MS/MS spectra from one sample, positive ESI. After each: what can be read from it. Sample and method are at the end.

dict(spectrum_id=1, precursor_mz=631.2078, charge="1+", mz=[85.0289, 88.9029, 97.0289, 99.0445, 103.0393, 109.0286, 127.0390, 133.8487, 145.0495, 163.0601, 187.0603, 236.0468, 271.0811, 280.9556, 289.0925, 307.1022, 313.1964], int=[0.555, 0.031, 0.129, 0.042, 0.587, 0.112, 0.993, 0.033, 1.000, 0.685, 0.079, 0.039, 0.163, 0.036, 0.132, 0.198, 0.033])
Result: Ion formula C24H39O19+; adduct and structure open. Confidence 0.99. Retention time: 5.3 min.
Peaks:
- 307.1022 C12H19O9+
- 289.0925 C12H17O8+
- 271.0811 C12H15O7+
- 187.0603 C8H11O5+
- 163.0601 C6H11O5+
- 145.0495 C6H9O4+
- 109.0286 C6H5O2+
- 103.0393 C4H7O3+
- 99.0445 C5H7O2+
- 97.0289 C5H5O2+
- 85.0289 C4H5O2+

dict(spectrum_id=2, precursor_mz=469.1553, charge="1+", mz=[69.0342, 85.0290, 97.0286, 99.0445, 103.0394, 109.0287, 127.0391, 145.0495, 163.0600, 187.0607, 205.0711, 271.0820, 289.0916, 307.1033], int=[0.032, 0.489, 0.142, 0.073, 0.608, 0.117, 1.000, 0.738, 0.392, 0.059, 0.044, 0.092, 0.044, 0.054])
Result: Ion formula C18H29O14+; adduct and structure open. Confidence 0.98. Retention time: 5.3 min.
Peaks:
- 307.1033 C12H19O9+
- 289.0916 C12H17O8+
- 271.0820 C12H15O7+
- 205.0711 C8H13O6+
- 187.0607 C8H11O5+
- 163.0600 C6H11O5+
- 145.0495 C6H9O4+
- 109.0287 C6H5O2+
- 103.0394 C4H7O3+
- 99.0445 C5H7O2+
- 97.0286 C5H5O2+
- 85.0290 C4H5O2+

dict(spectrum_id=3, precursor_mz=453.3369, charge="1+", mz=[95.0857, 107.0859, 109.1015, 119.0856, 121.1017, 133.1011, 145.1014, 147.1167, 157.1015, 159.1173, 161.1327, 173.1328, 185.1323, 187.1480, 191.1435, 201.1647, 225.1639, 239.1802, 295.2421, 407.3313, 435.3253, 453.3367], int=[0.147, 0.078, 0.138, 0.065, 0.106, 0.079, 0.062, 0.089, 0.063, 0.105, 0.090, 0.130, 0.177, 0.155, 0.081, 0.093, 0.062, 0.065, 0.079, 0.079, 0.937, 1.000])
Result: Ion formula C30H45O3+; adduct and structure open. Confidence 1.00. Retention time: 5.3 min.
Peaks:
- 453.3367 C30H45O3+ (precursor)
- 435.3253 C30H43O2+ (loss of H2O)
- 407.3313 C29H43O+ (loss of CH2O2)
- 295.2421 C22H31+
- 239.1802 C18H23+
- 225.1639 C17H21+
- 201.1647 C15H21+
- 191.1435 C13H19O+
- 187.1480 C14H19+
- 185.1323 C14H17+
- 173.1328 C13H17+
- 161.1327 C12H17+
- 159.1173 C12H15+
- 157.1015 C12H13+
- 147.1167 C11H15+
- 145.1014 C11H13+
- 133.1011 C10H13+
- 121.1017 C9H13+
- 119.0856 C9H11+
- 109.1015 C8H13+
- 107.0859 C8H11+
- 95.0857 C7H11+

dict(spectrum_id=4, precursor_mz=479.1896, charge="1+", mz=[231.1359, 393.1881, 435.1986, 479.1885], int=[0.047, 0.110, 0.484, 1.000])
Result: C22H32NaO10+; most likely C22H32O10 as [M+Na]+. No structure assigned. Confidence 0.95. Retention time: 5.3 min.
Peaks:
- 479.1885 C22H32NaO10+ (precursor)
- 435.1986 C21H32NaO8+ (loss of CO2)
- 393.1881 C19H30NaO7+ (loss of C3H2O3)
- 231.1359 C13H20NaO2+
Chance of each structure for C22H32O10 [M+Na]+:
- CC1=CC(=O)CC(C)(C)C1C=CC(C)OC1OC(COC(=O)CC(=O)O)C(O)C(O)C1O (in silico) 0.16
- other 0.84

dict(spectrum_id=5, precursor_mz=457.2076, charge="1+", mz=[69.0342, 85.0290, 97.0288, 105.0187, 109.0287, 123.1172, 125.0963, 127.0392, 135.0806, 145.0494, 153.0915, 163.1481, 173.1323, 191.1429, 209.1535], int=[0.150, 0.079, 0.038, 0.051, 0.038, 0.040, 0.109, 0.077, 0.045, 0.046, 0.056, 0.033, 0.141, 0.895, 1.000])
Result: Ion formula C22H33O10+; adduct and structure open. Confidence 0.99. Retention time: 5.3 min.
Peaks:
- 209.1535 C13H21O2+
- 191.1429 C13H19O+
- 173.1323 C13H17+
- 153.0915 C9H13O2+
- 145.0494 C6H9O4+
- 135.0806 C9H11O+
- 125.0963 C8H13O+
- 105.0187 C3H5O4+
- 85.0290 C4H5O2+
- 69.0342 C4H5O+

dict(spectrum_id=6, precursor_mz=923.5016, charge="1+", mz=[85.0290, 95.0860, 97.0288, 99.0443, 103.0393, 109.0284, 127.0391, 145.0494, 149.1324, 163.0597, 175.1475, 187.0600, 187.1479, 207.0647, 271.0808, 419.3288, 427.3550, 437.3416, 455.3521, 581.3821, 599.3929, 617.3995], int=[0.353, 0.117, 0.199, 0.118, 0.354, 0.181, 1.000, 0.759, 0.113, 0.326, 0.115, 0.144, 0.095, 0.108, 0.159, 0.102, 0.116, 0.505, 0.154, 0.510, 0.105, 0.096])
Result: Ion formula C48H75O17+; adduct and structure open. Confidence 0.95. Retention time: 5.3 min.
Peaks:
- 599.3929 C36H55O7+
- 581.3821 C36H53O6+
- 455.3521 C30H47O3+
- 437.3416 C30H45O2+
- 271.0808 C12H15O7+
- 207.0647 C11H11O4+
- 187.1479 C14H19+
- 187.0600 C8H11O5+
- 175.1475 C13H19+
- 163.0597 C6H11O5+
- 149.1324 C11H17+
- 145.0494 C6H9O4+
- 109.0284 C6H5O2+
- 103.0393 C4H7O3+
- 99.0443 C5H7O2+
- 97.0288 C5H5O2+
- 95.0860 C7H11+
- 85.0290 C4H5O2+

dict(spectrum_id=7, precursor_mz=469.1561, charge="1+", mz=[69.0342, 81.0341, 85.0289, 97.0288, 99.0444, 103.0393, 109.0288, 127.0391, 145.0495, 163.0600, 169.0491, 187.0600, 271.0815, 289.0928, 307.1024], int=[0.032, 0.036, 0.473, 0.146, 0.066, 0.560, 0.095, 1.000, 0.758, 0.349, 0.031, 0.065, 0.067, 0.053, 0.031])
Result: Ion formula C18H29O14+; adduct and structure open. Confidence 0.98. Retention time: 5.3 min.
Peaks:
- 289.0928 C12H17O8+
- 271.0815 C12H15O7+
- 187.0600 C8H11O5+
- 163.0600 C6H11O5+
- 145.0495 C6H9O4+
- 109.0288 C6H5O2+
- 103.0393 C4H7O3+
- 99.0444 C5H7O2+
- 97.0288 C5H5O2+
- 85.0289 C4H5O2+

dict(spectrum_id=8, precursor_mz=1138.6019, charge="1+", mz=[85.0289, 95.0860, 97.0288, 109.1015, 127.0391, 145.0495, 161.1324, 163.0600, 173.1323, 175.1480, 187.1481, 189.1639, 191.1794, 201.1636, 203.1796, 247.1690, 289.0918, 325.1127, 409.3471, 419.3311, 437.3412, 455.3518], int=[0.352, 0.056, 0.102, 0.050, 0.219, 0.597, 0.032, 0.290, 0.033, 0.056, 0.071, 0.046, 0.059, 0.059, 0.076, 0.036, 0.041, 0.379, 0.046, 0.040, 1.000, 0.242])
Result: C54H92NO24+; most likely C54H88O24 as [M+NH4]+. No structure assigned. Class: Prenol lipids. Confidence 0.96. Retention time: 5.3 min.
Peaks:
- 455.3518 C30H47O3+
- 437.3412 C30H45O2+
- 409.3471 C29H45O+
- 325.1127 C12H21O10+
- 289.0918 C12H17O8+
- 203.1796 C15H23+
- 201.1636 C15H21+
- 191.1794 C14H23+
- 189.1639 C14H21+
- 187.1481 C14H19+
- 175.1480 C13H19+
- 163.0600 C6H11O5+
- 145.0495 C6H9O4+
- 109.1015 C8H13+
- 97.0288 C5H5O2+
- 95.0860 C7H11+
- 85.0289 C4H5O2+

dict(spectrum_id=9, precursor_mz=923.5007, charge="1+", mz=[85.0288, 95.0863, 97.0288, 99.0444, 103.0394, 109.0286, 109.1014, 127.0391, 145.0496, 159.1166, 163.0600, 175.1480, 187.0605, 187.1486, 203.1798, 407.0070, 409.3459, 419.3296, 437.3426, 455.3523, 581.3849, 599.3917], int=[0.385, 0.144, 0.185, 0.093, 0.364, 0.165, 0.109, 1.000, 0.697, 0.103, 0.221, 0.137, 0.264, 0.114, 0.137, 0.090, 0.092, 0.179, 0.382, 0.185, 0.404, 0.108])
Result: Ion formula C48H75O17+; adduct and structure open. Confidence 0.95. Retention time: 5.3 min.
Peaks:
- 599.3917 C36H55O7+
- 581.3849 C36H53O6+
- 455.3523 C30H47O3+
- 437.3426 C30H45O2+
- 419.3296 C30H43O+
- 409.3459 C29H45O+
- 203.1798 C15H23+
- 187.1486 C14H19+
- 187.0605 C8H11O5+
- 175.1480 C13H19+
- 163.0600 C6H11O5+
- 159.1166 C12H15+
- 145.0496 C6H9O4+
- 109.1014 C8H13+
- 109.0286 C6H5O2+
- 103.0394 C4H7O3+
- 99.0444 C5H7O2+
- 97.0288 C5H5O2+
- 95.0863 C7H11+
- 85.0288 C4H5O2+

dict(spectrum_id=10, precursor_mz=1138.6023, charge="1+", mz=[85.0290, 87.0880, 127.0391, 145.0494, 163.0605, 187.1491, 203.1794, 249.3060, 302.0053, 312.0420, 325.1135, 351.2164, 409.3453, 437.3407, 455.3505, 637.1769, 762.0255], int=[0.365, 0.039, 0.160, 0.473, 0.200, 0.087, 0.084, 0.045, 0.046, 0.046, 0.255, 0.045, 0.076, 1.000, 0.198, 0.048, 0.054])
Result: C54H92NO24+; most likely C54H88O24 as [M+NH4]+. No structure assigned. Class: Prenol lipids. Confidence 0.93. Retention time: 5.4 min.
Peaks:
- 455.3505 C30H47O3+
- 437.3407 C30H45O2+
- 409.3453 C29H45O+
- 351.2164 C20H31O5+
- 325.1135 C12H21O10+
- 312.0420 C5H14NO14+
- 203.1794 C15H23+
- 187.1491 C14H19+
- 163.0605 C6H11O5+
- 145.0494 C6H9O4+
- 85.0290 C4H5O2+

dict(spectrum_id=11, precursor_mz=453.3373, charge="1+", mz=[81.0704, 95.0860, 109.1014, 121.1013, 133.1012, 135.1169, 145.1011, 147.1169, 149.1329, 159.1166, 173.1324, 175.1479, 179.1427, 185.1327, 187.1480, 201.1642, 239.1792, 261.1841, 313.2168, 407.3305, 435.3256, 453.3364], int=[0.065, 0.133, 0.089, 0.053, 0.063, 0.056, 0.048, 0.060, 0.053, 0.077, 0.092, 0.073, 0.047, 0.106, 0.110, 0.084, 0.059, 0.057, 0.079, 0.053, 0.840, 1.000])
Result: Ion formula C30H45O3+; adduct and structure open. Possibly formed in the source. Confidence 1.00. Retention time: 5.4 min.
Peaks:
- 453.3364 C30H45O3+ (precursor)
- 435.3256 C30H43O2+ (loss of H2O)
- 407.3305 C29H43O+ (loss of CH2O2)
- 313.2168 C21H29O2+
- 261.1841 C17H25O2+
- 239.1792 C18H23+
- 201.1642 C15H21+
- 187.1480 C14H19+
- 185.1327 C14H17+
- 179.1427 C12H19O+
- 175.1479 C13H19+
- 173.1324 C13H17+
- 159.1166 C12H15+
- 149.1329 C11H17+
- 147.1169 C11H15+
- 145.1011 C11H13+
- 135.1169 C10H15+
- 133.1012 C10H13+
- 121.1013 C9H13+
- 109.1014 C8H13+
- 95.0860 C7H11+
- 81.0704 C6H9+

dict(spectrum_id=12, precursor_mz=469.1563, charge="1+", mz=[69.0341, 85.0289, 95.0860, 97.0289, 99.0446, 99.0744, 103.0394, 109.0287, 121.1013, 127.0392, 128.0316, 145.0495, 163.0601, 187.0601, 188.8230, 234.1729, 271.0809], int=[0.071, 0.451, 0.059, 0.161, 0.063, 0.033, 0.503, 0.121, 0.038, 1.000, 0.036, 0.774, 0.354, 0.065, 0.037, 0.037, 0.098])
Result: Ion formula C18H29O14+; adduct and structure open. Confidence 0.98. Retention time: 5.4 min.
Peaks:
- 271.0809 C12H15O7+
- 187.0601 C8H11O5+
- 163.0601 C6H11O5+
- 145.0495 C6H9O4+
- 109.0287 C6H5O2+
- 103.0394 C4H7O3+
- 99.0446 C5H7O2+
- 97.0289 C5H5O2+
- 95.0860 C7H11+
- 85.0289 C4H5O2+
- 69.0341 C4H5O+

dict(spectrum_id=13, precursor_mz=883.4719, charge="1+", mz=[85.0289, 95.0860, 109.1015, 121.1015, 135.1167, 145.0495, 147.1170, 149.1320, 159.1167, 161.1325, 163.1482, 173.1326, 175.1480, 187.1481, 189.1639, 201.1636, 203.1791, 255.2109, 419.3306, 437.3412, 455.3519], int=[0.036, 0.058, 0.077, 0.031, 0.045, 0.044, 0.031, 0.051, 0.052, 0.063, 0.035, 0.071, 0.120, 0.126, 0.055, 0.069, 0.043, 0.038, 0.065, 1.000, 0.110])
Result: Ion formula C45H71O17+; adduct and structure open. Confidence 0.95. Retention time: 5.4 min.
Peaks:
- 455.3519 C30H47O3+
- 437.3412 C30H45O2+
- 419.3306 C30H43O+
- 203.1791 C15H23+
- 201.1636 C15H21+
- 189.1639 C14H21+
- 187.1481 C14H19+
- 175.1480 C13H19+
- 173.1326 C13H17+
- 161.1325 C12H17+
- 159.1167 C12H15+
- 149.1320 C11H17+
- 145.0495 C6H9O4+
- 135.1167 C10H15+
- 109.1015 C8H13+
- 95.0860 C7H11+

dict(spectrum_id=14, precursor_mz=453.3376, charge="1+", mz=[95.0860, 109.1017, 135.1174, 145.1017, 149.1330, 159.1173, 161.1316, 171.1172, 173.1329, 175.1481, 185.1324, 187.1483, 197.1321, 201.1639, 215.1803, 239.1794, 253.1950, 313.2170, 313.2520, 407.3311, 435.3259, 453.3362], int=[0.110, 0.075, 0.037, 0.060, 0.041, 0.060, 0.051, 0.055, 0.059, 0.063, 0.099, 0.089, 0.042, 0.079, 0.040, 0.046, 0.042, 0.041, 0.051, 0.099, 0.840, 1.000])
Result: Ion formula C30H45O3+; adduct and structure open. Possibly formed in the source. Confidence 1.00. Retention time: 5.4 min.
Peaks:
- 453.3362 C30H45O3+ (precursor)
- 435.3259 C30H43O2+ (loss of H2O)
- 407.3311 C29H43O+ (loss of CH2O2)
- 313.2520 C22H33O+
- 313.2170 C21H29O2+
- 253.1950 C19H25+
- 239.1794 C18H23+
- 215.1803 C16H23+
- 201.1639 C15H21+
- 197.1321 C15H17+
- 187.1483 C14H19+
- 185.1324 C14H17+
- 175.1481 C13H19+
- 173.1329 C13H17+
- 171.1172 C13H15+
- 159.1173 C12H15+
- 149.1330 C11H17+
- 145.1017 C11H13+
- 135.1174 C10H15+
- 109.1017 C8H13+
- 95.0860 C7H11+

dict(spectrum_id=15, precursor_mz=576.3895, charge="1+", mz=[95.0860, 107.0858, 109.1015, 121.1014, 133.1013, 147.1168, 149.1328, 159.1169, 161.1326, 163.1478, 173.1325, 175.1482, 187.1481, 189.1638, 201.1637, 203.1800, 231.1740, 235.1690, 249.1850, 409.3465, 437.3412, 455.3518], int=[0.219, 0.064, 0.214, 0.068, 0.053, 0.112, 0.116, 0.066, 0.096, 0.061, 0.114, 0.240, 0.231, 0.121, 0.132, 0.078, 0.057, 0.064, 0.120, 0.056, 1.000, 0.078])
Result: Ion formula C33H54NO7+; adduct and structure open. Confidence 0.94. Retention time: 5.4 min.
Peaks:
- 455.3518 C30H47O3+
- 437.3412 C30H45O2+
- 409.3465 C29H45O+
- 249.1850 C16H25O2+
- 235.1690 C15H23O2+
- 231.1740 C16H23O+
- 203.1800 C15H23+
- 201.1637 C15H21+
- 189.1638 C14H21+
- 187.1481 C14H19+
- 175.1482 C13H19+
- 173.1325 C13H17+
- 163.1478 C12H19+
- 161.1326 C12H17+
- 159.1169 C12H15+
- 149.1328 C11H17+
- 147.1168 C11H15+
- 133.1013 C10H13+
- 121.1014 C9H13+
- 109.1015 C8H13+
- 107.0858 C8H11+
- 95.0860 C7H11+

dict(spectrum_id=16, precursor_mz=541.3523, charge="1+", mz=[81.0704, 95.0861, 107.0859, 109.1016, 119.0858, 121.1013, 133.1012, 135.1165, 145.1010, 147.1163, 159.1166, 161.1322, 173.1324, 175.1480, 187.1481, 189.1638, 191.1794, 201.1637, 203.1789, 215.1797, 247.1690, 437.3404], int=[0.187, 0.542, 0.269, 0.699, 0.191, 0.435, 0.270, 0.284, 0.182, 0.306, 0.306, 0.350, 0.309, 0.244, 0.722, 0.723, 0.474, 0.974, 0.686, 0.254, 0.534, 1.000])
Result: Ion formula C33H49O6+; adduct and structure open. Class: Prenol lipids. Confidence 0.99. Retention time: 5.4 min.
Peaks:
- 437.3404 C30H45O2+
- 247.1690 C16H23O2+
- 215.1797 C16H23+
- 203.1789 C15H23+
- 201.1637 C15H21+
- 191.1794 C14H23+
- 189.1638 C14H21+
- 187.1481 C14H19+
- 175.1480 C13H19+
- 173.1324 C13H17+
- 161.1322 C12H17+
- 159.1166 C12H15+
- 147.1163 C11H15+
- 145.1010 C11H13+
- 135.1165 C10H15+
- 133.1012 C10H13+
- 121.1013 C9H13+
- 119.0858 C9H11+
- 109.1016 C8H13+
- 107.0859 C8H11+
- 95.0861 C7H11+
- 81.0704 C6H9+

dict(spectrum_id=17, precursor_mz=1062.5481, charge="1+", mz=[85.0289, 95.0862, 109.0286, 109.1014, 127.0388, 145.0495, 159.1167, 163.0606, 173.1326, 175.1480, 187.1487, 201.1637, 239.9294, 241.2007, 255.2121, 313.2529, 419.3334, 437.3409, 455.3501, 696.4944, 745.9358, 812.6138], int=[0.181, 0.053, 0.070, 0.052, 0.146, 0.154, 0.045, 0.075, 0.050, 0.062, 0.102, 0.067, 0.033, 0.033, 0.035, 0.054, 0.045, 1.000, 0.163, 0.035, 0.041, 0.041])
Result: Ion formula C51H84NO22+; adduct and structure open. This ion alone may not settle the call. Confidence 0.94. Retention time: 5.4 min.
Peaks:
- 455.3501 C30H47O3+
- 437.3409 C30H45O2+
- 419.3334 C30H43O+
- 313.2529 C22H33O+
- 201.1637 C15H21+
- 187.1487 C14H19+
- 175.1480 C13H19+
- 173.1326 C13H17+
- 163.0606 C6H11O5+
- 159.1167 C12H15+
- 145.0495 C6H9O4+
- 109.1014 C8H13+
- 109.0286 C6H5O2+
- 95.0862 C7H11+
- 85.0289 C4H5O2+

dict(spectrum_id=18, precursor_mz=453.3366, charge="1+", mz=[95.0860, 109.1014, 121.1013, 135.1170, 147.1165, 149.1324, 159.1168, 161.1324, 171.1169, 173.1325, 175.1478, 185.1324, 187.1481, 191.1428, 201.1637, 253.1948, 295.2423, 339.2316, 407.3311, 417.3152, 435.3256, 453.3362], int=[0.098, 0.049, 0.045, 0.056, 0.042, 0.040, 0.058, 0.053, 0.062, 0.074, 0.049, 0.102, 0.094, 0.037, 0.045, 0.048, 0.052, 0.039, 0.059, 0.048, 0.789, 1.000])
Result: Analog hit: Maslinic acid | CC1(C)CCC2(C(=O)O)CCC3(C)C(=CCC4C5(C)CC(O)C(O)C(C)(C)C5CCC43C)C2C1 | [M+H-H2O]+ | delta -2.0157 | -H2. That gives C30H45O3+. The scaffold is a hypothesis. Retention time: 5.4 min.
Peaks:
- 453.3362 C30H45O3+ (precursor)
- 435.3256 C30H43O2+ (loss of H2O)
- 407.3311 C29H43O+ (loss of CH2O2)
- 253.1948 C19H25+
- 201.1637 C15H21+
- 187.1481 C14H19+
- 185.1324 C14H17+
- 175.1478 C13H19+
- 173.1325 C13H17+
- 171.1169 C13H15+
- 161.1324 C12H17+
- 159.1168 C12H15+
- 149.1324 C11H17+
- 147.1165 C11H15+
- 135.1170 C10H15+
- 121.1013 C9H13+
- 109.1014 C8H13+
- 95.0860 C7H11+

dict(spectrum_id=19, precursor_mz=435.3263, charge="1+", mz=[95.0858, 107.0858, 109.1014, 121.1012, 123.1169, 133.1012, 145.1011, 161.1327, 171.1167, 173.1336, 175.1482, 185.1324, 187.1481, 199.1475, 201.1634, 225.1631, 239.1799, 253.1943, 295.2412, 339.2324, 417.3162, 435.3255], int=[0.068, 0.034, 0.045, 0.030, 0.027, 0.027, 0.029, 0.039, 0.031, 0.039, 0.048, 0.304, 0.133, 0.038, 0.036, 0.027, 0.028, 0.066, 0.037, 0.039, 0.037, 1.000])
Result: Ion formula C30H43O2+; adduct and structure open. Possibly formed in the source. Confidence 1.00. Retention time: 5.4 min.
Peaks:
- 435.3255 C30H43O2+ (precursor)
- 417.3162 C30H41O+ (loss of H2O)
- 339.2324 C23H31O2+ (loss of C7H12)
- 295.2412 C22H31+
- 253.1943 C19H25+
- 239.1799 C18H23+
- 225.1631 C17H21+
- 201.1634 C15H21+
- 199.1475 C15H19+
- 187.1481 C14H19+
- 185.1324 C14H17+
- 175.1482 C13H19+
- 173.1336 C13H17+
- 171.1167 C13H15+
- 161.1327 C12H17+
- 145.1011 C11H13+
- 133.1012 C10H13+
- 123.1169 C9H15+
- 121.1012 C9H13+
- 109.1014 C8H13+
- 107.0858 C8H11+
- 95.0858 C7H11+

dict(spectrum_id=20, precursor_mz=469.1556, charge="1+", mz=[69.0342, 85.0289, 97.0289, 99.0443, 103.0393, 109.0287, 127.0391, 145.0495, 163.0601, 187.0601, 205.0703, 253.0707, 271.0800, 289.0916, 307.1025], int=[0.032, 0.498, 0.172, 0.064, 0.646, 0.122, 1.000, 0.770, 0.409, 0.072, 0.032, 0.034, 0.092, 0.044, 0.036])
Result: Ion formula C18H29O14+; adduct and structure open. Confidence 0.98. Retention time: 5.4 min.
Peaks:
- 289.0916 C12H17O8+
- 187.0601 C8H11O5+
- 163.0601 C6H11O5+
- 145.0495 C6H9O4+
- 109.0287 C6H5O2+
- 103.0393 C4H7O3+
- 99.0443 C5H7O2+
- 97.0289 C5H5O2+
- 85.0289 C4H5O2+

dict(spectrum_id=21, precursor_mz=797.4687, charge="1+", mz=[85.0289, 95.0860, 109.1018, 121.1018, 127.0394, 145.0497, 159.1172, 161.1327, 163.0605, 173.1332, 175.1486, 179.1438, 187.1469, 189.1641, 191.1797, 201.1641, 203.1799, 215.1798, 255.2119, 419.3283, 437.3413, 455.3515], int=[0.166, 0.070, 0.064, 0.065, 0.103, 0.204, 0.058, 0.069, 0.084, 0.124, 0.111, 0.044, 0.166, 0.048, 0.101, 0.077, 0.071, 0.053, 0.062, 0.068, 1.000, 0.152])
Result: C42H69O14+; most likely C42H68O14 as [M+H]+. No structure assigned. Confidence 0.93. Retention time: 5.4 min.
Peaks:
- 455.3515 C30H47O3+
- 437.3413 C30H45O2+
- 255.2119 C19H27+
- 215.1798 C16H23+
- 203.1799 C15H23+
- 201.1641 C15H21+
- 191.1797 C14H23+
- 189.1641 C14H21+
- 179.1438 C12H19O+
- 175.1486 C13H19+
- 173.1332 C13H17+
- 163.0605 C6H11O5+
- 161.1327 C12H17+
- 159.1172 C12H15+
- 145.0497 C6H9O4+
- 121.1018 C9H13+
- 109.1018 C8H13+
- 95.0860 C7H11+
- 85.0289 C4H5O2+

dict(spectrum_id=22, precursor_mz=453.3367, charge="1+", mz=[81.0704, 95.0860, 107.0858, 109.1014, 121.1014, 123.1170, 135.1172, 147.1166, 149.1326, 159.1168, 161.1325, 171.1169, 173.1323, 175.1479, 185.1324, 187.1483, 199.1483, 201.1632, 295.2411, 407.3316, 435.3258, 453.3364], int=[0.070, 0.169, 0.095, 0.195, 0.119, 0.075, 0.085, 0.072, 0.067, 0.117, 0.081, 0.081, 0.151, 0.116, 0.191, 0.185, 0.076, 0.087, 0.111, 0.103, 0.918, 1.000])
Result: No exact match. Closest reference: Betulonic acid, C=C(C)C1CCC2(C(=O)O)CCC3(C)C(CCC4C5(C)CCC(=O)C(C)(C)C5CCC43C)C12 ([M+H]+ 455.3520), shifted by -2.0157 (-H2). That gives C30H44O3 ([M+H]+). The link is tentative. Retention time: 5.4 min.
Peaks:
- 453.3364 C30H45O3+ (precursor)
- 435.3258 C30H43O2+ (loss of H2O)
- 407.3316 C29H43O+ (loss of CH2O2)
- 201.1632 C15H21+
- 199.1483 C15H19+
- 187.1483 C14H19+
- 185.1324 C14H17+
- 175.1479 C13H19+
- 173.1323 C13H17+
- 171.1169 C13H15+
- 161.1325 C12H17+
- 159.1168 C12H15+
- 149.1326 C11H17+
- 147.1166 C11H15+
- 135.1172 C10H15+
- 123.1170 C9H15+
- 121.1014 C9H13+
- 109.1014 C8H13+
- 107.0858 C8H11+
- 95.0860 C7H11+
- 81.0704 C6H9+

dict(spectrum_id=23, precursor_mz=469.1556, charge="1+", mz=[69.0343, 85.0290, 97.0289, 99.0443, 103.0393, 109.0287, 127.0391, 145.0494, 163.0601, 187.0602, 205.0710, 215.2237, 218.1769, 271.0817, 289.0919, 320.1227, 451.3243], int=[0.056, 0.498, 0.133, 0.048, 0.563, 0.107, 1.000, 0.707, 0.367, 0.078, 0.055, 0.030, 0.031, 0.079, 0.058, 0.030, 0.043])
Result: Ion formula C18H29O14+; adduct and structure open. Confidence 0.98. Retention time: 5.5 min.
Peaks:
- 289.0919 C12H17O8+
- 271.0817 C12H15O7+
- 205.0710 C8H13O6+
- 187.0602 C8H11O5+
- 163.0601 C6H11O5+
- 145.0494 C6H9O4+
- 109.0287 C6H5O2+
- 103.0393 C4H7O3+
- 99.0443 C5H7O2+
- 97.0289 C5H5O2+
- 85.0290 C4H5O2+
- 69.0343 C4H5O+

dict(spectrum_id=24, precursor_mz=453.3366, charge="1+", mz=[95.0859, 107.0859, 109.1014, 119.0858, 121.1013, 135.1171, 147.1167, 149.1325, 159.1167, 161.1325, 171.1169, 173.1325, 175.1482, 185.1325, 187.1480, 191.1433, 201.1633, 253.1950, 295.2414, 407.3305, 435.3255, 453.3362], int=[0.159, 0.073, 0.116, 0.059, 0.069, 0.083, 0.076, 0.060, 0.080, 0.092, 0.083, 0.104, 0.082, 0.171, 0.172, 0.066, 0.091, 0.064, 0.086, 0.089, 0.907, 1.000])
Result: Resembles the [M+H-H2O]+ spectrum of Maslinic acid (CC1(C)CCC2(C(=O)O)CCC3(C)C(=CCC4C5(C)CC(O)C(O)C(C)(C)C5CCC43C)C2C1, m/z 455.3520); the precursor differs by -H2. That gives C30H45O3+. The link is tentative. Retention time: 5.5 min.
Peaks:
- 453.3362 C30H45O3+ (precursor)
- 435.3255 C30H43O2+ (loss of H2O)
- 407.3305 C29H43O+ (loss of CH2O2)
- 253.1950 C19H25+
- 201.1633 C15H21+
- 187.1480 C14H19+
- 185.1325 C14H17+
- 175.1482 C13H19+
- 173.1325 C13H17+
- 171.1169 C13H15+
- 161.1325 C12H17+
- 159.1167 C12H15+
- 149.1325 C11H17+
- 147.1167 C11H15+
- 135.1171 C10H15+
- 121.1013 C9H13+
- 119.0858 C9H11+
- 109.1014 C8H13+
- 107.0859 C8H11+
- 95.0859 C7H11+

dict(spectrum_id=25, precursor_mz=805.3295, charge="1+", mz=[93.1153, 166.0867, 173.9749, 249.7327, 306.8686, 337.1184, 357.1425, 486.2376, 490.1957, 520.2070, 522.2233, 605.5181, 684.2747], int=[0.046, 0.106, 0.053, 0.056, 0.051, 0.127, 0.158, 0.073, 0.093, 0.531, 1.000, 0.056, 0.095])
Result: C41H49N4O13+; most likely C41H48N4O13 as [M+H]+. No structure assigned. Class: Tetrapyrroles and derivatives. Confidence 0.93. Retention time: 5.5 min.
Peaks:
- 684.2747 C34H42N3O12+
- 522.2233 C28H32N3O7+
- 520.2070 C28H30N3O7+
- 486.2376 C29H32N3O4+
- 337.1184 C19H17N2O4+
- 166.0867 C9H12NO2+

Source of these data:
Sample origin: Ananas comosus
Mass spectrometer: Orbitrap Fusion
Study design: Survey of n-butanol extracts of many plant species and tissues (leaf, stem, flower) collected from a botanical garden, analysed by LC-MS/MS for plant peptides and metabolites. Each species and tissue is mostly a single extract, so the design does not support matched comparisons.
Setting: botanical garden, adult live plants
Material: leaf
Data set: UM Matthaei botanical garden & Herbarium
